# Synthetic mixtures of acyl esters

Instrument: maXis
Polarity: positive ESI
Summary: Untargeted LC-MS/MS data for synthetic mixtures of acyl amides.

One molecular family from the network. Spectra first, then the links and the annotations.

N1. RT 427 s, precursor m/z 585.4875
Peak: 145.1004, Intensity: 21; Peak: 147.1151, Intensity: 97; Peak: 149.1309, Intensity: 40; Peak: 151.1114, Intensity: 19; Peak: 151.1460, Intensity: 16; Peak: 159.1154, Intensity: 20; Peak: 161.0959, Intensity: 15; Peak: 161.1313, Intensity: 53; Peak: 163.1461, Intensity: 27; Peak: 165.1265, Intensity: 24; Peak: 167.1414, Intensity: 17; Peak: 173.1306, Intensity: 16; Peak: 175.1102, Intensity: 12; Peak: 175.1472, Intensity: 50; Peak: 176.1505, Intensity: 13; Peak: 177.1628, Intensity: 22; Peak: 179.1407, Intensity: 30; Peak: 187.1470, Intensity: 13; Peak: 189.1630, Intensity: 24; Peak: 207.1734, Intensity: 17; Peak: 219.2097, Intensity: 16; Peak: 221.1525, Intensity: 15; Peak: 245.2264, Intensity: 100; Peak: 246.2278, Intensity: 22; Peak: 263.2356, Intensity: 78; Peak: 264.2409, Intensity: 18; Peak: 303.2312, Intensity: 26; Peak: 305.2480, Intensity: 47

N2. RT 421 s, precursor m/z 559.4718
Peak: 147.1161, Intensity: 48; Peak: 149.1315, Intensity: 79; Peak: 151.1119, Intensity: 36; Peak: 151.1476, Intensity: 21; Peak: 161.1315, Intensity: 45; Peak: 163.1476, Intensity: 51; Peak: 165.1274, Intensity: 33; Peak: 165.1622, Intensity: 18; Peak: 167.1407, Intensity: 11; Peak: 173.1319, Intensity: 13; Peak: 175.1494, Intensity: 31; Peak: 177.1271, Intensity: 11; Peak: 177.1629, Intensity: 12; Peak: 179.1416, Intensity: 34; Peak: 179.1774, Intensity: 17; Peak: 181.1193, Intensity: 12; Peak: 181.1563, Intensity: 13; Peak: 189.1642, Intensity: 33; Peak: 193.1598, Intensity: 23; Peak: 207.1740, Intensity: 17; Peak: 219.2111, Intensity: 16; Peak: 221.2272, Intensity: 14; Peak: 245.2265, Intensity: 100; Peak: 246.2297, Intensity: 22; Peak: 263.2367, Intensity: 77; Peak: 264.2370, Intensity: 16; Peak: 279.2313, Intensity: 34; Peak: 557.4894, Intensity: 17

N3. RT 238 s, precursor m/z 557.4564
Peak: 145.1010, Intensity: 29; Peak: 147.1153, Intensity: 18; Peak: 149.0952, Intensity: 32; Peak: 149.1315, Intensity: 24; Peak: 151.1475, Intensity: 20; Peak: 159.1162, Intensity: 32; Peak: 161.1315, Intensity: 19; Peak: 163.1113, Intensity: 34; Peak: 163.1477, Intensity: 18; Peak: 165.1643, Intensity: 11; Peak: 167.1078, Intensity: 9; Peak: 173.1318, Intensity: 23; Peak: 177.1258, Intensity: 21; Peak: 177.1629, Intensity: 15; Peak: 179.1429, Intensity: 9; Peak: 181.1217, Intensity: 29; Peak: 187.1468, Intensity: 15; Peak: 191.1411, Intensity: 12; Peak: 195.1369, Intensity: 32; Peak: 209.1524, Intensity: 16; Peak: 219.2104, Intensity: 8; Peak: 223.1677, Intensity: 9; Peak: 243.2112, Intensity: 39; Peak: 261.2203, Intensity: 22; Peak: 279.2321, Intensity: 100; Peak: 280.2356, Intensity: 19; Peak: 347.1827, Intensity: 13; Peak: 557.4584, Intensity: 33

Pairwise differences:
N1 = N2 +C2H2 (26.0157)
N2 = N3 +H2 (2.0154)

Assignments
N2: *OC(CC=CCCCCCCCC(=O)O)CCCCCC with * = one 18:3 acyl chain, C36H62O4, [M+H]+ (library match).
N1: Ion formula C38H65O4+; adduct and structure open. Class: Fatty Acyls.
N3: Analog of *OC(CC=CCCCCCCCC(=O)O)CCCCCC with * = one 18:3 acyl chain; mass difference -2.0157, -H2. 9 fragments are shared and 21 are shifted. So [M+H]+ of C36H60O4. The link is tentative.
